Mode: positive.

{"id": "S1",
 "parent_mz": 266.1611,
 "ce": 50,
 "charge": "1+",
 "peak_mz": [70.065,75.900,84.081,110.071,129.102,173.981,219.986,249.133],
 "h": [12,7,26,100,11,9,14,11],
 "ion": ["C4H8N+","","C5H10N+","C5H8N3+","C6H13N2O+","","",""]}
Result: Ion formula C12H20N5O2+; adduct and structure open. Another ion of the same compound would help confirm this. tR 1001 s.

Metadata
Instrument: Thermo Orbitrap Exploris 240
Run type: pooled QC
Run details: material: Bacterial cells
Study: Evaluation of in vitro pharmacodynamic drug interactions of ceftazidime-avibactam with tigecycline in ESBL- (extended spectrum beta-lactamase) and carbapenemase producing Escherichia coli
